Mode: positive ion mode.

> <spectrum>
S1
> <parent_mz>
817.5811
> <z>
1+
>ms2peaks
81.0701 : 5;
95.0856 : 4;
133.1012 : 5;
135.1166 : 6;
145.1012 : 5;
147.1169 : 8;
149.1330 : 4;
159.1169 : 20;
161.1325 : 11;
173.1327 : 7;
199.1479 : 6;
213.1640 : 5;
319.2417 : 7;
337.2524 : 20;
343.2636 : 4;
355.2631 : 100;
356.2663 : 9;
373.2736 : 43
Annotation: Ion formula C48H81O10+; adduct and structure open. Estimated probability 1.00. RT = 4.5 min.
Chance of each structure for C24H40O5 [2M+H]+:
0.30 Muricholic acid, CC(CCC(=O)O)C1CCC2C3C(O)C(O)C4CC(O)CCC4(C)C3CCC12C
0.70 something else
Assigned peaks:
81.0701: C6H9+
95.0856: C7H11+
133.1012: C10H13+
135.1166: C10H15+
145.1012: C11H13+
147.1169: C11H15+
149.1330: C11H17+
159.1169: C12H15+
161.1325: C12H17+
173.1327: C13H17+
199.1479: C15H19+
213.1640: C16H21+
319.2417: C24H31+
337.2524: C24H33O+
343.2636: C23H35O2+
355.2631: C24H35O2+
373.2736: C24H37O3+

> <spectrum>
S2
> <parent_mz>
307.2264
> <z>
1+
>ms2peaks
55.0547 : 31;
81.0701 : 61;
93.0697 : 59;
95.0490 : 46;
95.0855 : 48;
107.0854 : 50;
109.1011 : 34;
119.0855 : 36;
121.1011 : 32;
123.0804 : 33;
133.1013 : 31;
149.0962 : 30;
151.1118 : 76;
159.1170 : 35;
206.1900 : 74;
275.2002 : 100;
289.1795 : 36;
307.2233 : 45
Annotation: Ion formula C19H31O3+; adduct and structure open. Estimated probability 1.00. RT = 4.6 min.
Assigned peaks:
55.0547: C4H7+
81.0701: C6H9+
93.0697: C7H9+
95.0490: C6H7O+
95.0855: C7H11+
107.0854: C8H11+
109.1011: C8H13+ loss of C11H18O3
119.0855: C9H11+ loss of C10H20O3
121.1011: C9H13+ loss of C10H18O3
123.0804: C8H11O+ loss of C11H20O2
133.1013: C10H13+ loss of C9H18O3
149.0962: C10H13O+ loss of C9H18O2
151.1118: C10H15O+ loss of C9H16O2
159.1170: C12H15+ loss of C7H16O3
275.2002: C18H27O2+ loss of CH4O
307.2233: C19H31O3+ precursor

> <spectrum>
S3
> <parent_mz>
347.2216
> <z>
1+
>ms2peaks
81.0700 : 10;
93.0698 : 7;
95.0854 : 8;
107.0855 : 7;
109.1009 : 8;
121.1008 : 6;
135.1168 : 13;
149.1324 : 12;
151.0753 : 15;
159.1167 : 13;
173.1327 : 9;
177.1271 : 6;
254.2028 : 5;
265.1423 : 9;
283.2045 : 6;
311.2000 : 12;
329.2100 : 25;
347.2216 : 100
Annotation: Ion formula C21H31O4+; adduct and structure open. Estimated probability 0.99. RT = 4.4 min.
Assigned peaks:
81.0700: C6H9+
93.0698: C7H9+
95.0854: C7H11+
107.0855: C8H11+
109.1009: C8H13+
121.1008: C9H13+
135.1168: C10H15+
149.1324: C11H17+ loss of C10H14O4
151.0753: C9H11O2+ loss of C12H20O2
159.1167: C12H15+ loss of C9H16O4
173.1327: C13H17+ loss of C8H14O4
177.1271: C12H17O+ loss of C9H14O3
254.2028: C19H26+•
265.1423: C15H21O4+ loss of C6H10
283.2045: C20H27O+ loss of CH2O2 + H2O
311.2000: C21H27O2+ loss of 2 H2O
329.2100: C21H29O3+ loss of H2O
347.2216: C21H31O4+ precursor

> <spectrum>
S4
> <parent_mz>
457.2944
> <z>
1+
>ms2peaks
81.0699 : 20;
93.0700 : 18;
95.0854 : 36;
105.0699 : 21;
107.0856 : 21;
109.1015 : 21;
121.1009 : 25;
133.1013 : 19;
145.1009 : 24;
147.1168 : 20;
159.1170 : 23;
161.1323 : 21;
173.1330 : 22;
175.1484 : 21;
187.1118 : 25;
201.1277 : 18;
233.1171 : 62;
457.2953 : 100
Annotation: Ion C28H41O5+, likely [M+H]+ of C28H40O5; structure open. Estimated probability 0.81. RT = 4.7 min.
Assigned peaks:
81.0699: C6H9+
93.0700: C7H9+
95.0854: C7H11+
105.0699: C8H9+
107.0856: C8H11+
109.1015: C8H13+
121.1009: C9H13+
133.1013: C10H13+
145.1009: C11H13+
147.1168: C11H15+
159.1170: C12H15+
161.1323: C12H17+
173.1330: C13H17+
175.1484: C13H19+
187.1118: C13H15O+
201.1277: C14H17O+
233.1171: C14H17O3+
457.2953: C28H41O5+ precursor

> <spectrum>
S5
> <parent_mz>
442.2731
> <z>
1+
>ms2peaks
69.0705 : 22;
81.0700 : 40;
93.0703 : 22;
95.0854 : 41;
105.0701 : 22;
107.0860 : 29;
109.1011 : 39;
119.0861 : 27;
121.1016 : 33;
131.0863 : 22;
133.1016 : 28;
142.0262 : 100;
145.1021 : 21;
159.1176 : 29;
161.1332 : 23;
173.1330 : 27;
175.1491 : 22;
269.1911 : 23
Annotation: Ion C23H41NO5P+; neutral C23H40NO5P, RDBE 5; structure open. RT = 4.5 min.
Assigned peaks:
69.0705: C5H9+
81.0700: C6H9+
93.0703: C7H9+
95.0854: C7H11+
105.0701: C8H9+
107.0860: C8H11+
109.1011: C8H13+
119.0861: C9H11+
121.1016: C9H13+
131.0863: C10H11+
133.1016: C10H13+
142.0262: C2H9NO4P+
145.1021: C11H13+
159.1176: C12H15+
161.1332: C12H17+
173.1330: C13H17+

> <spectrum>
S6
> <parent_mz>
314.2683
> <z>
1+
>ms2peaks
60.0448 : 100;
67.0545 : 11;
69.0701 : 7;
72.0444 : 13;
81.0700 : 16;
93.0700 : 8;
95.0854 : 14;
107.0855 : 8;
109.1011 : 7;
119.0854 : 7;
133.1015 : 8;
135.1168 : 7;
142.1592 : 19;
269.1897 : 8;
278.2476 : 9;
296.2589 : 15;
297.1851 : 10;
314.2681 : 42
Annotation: Ion formula C18H36NO3+; adduct and structure open. Estimated probability 1.00. RT = 4.6 min.
Chance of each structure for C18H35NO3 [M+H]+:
0.14 12-[5-hydroxy-6-(hydroxymethyl)piperidin-2-yl]dodecan-2-one, CC(=O)CCCCCCCCCCC1CCC(O)C(CO)N1
0.09 Prosopinine, CCC(=O)CCCCCCCCCC1CCC(O)C(CO)N1
0.04 12-[5-hydroxy-6-(hydroxymethyl)piperidin-2-yl]dodecan-6-one, CCCCCC(=O)CCCCCCC1CCC(O)C(CO)N1
0.73 something else
Assigned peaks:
60.0448: C2H6NO+
67.0545: C5H7+
69.0701: C5H9+
72.0444: C3H6NO+
81.0700: C6H9+
93.0700: C7H9+
95.0854: C7H11+
107.0855: C8H11+
109.1011: C8H13+
119.0854: C9H11+ loss of C9H25NO3
133.1015: C10H13+ loss of C8H23NO3
135.1168: C10H15+ loss of C8H21NO3
142.1592: C9H20N+ loss of C9H16O3
278.2476: C18H32NO+ loss of 2 H2O
296.2589: C18H34NO2+ loss of H2O
314.2681: C18H36NO3+ precursor

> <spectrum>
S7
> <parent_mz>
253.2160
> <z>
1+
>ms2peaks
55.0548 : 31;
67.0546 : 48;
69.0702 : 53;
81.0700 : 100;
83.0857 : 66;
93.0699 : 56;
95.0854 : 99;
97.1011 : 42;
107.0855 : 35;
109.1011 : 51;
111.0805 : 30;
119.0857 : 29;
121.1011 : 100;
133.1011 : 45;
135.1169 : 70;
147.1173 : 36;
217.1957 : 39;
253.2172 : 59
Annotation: Ion formula C16H29O2+; adduct and structure open. Estimated probability 1.00. RT = 4.6 min.
Assigned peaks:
55.0548: C4H7+ loss of C12H22O2
67.0546: C5H7+ loss of C11H22O2
69.0702: C5H9+ loss of C11H20O2
81.0700: C6H9+ loss of C10H20O2
83.0857: C6H11+ loss of C10H18O2
93.0699: C7H9+ loss of C9H20O2
95.0854: C7H11+ loss of C9H18O2
97.1011: C7H13+ loss of C9H16O2
107.0855: C8H11+ loss of C8H18O2
109.1011: C8H13+ loss of C8H16O2
111.0805: C7H11O+ loss of C9H18O
119.0857: C9H11+ loss of C7H18O2
121.1011: C9H13+ loss of C7H16O2
133.1011: C10H13+ loss of C6H16O2
135.1169: C10H15+ loss of C6H14O2
217.1957: C16H25+ loss of 2 H2O
253.2172: C16H29O2+ precursor

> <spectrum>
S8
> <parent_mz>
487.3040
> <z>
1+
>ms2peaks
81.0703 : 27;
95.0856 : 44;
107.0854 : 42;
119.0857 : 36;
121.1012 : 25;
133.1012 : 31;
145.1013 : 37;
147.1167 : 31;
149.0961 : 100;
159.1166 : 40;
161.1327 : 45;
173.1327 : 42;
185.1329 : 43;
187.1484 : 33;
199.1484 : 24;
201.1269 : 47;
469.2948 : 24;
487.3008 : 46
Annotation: Ion formula C29H43O6+; adduct and structure open. Estimated probability 1.00. RT = 4.6 min.
Assigned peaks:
81.0703: C6H9+
95.0856: C7H11+
107.0854: C8H11+
119.0857: C9H11+
121.1012: C9H13+
133.1012: C10H13+
145.1013: C11H13+
147.1167: C11H15+
149.0961: C10H13O+
159.1166: C12H15+
161.1327: C12H17+
173.1327: C13H17+
185.1329: C14H17+
187.1484: C14H19+
199.1484: C15H19+
201.1269: C14H17O+
469.2948: C29H41O5+ loss of H2O
487.3008: C29H43O6+ precursor

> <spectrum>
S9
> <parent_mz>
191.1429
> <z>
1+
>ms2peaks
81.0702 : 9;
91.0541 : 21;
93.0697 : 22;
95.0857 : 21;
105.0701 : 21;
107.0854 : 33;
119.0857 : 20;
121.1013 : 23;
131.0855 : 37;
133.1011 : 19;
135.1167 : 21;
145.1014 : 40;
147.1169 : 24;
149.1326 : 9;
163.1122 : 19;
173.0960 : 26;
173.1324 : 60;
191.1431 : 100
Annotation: Ion formula C13H19O+; adduct and structure open. Estimated probability 1.00. RT = 4.7 min.
Assigned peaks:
81.0702: C6H9+ loss of C7H10O
91.0541: C7H7+ loss of C6H12O
93.0697: C7H9+ loss of C6H10O
95.0857: C7H11+ loss of C6H8O
105.0701: C8H9+ loss of C5H10O
107.0854: C8H11+ loss of C5H8O
119.0857: C9H11+ loss of C4H8O
121.1013: C9H13+ loss of C4H6O
131.0855: C10H11+ loss of C3H8O
133.1011: C10H13+ loss of C3H6O
135.1167: C10H15+ loss of C3H4O
145.1014: C11H13+ loss of C2H6O
147.1169: C11H15+ loss of C2H4O
149.1326: C11H17+ loss of C2H2O
163.1122: C11H15O+ loss of C2H4
173.1324: C13H17+ loss of H2O
191.1431: C13H19O+ precursor

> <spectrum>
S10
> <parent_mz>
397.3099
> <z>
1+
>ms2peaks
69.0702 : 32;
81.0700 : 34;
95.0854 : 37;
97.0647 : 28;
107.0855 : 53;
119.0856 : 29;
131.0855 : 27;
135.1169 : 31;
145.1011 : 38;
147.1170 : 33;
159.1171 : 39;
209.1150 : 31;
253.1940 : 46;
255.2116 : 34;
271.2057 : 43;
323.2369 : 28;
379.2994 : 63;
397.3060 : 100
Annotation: No confident match or formula. RT = 4.6 min

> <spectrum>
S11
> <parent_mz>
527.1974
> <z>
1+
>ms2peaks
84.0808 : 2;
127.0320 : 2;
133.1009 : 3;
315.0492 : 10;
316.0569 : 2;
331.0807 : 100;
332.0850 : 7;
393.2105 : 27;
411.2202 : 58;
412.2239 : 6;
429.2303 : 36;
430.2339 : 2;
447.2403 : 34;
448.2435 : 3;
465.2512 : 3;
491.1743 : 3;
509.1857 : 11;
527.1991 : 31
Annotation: Not annotated. RT = 4.3 min

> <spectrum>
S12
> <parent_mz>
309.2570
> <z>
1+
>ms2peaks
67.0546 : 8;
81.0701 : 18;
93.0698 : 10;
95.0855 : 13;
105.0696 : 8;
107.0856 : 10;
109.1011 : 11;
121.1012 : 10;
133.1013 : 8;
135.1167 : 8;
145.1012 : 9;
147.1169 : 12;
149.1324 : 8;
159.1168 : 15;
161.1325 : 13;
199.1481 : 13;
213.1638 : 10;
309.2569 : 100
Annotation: Ion formula C23H33+; adduct and structure open. This ion alone may not settle the call. Estimated probability 0.94. RT = 4.5 min.
Assigned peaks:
67.0546: C5H7+
81.0701: C6H9+
93.0698: C7H9+
95.0855: C7H11+
105.0696: C8H9+
107.0856: C8H11+
109.1011: C8H13+
121.1012: C9H13+ loss of C14H20
133.1013: C10H13+ loss of C13H20
135.1167: C10H15+ loss of C13H18
145.1012: C11H13+ loss of C12H20
147.1169: C11H15+ loss of C12H18
149.1324: C11H17+ loss of C12H16
159.1168: C12H15+ loss of C11H18
161.1325: C12H17+ loss of C11H16
199.1481: C15H19+ loss of C8H14
213.1638: C16H21+ loss of C7H12
309.2569: C23H33+ precursor

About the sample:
Organism: Mus musculus
Acquired on: Q Exactive
Run details: method: C18 reverse phase, positive mode, Q Exactive; material: stool; time: post stress; strain: C57BL/6N; treatment: BBS (control); sleep: ad libitum; latitude and longitude as deposited: 42.06 N, 87.67 W; extract: methanol-water (1:1)
Title: ONR Primary - Stool
Tags: sleep, GNPS, ONR, Stool, Metabolomics
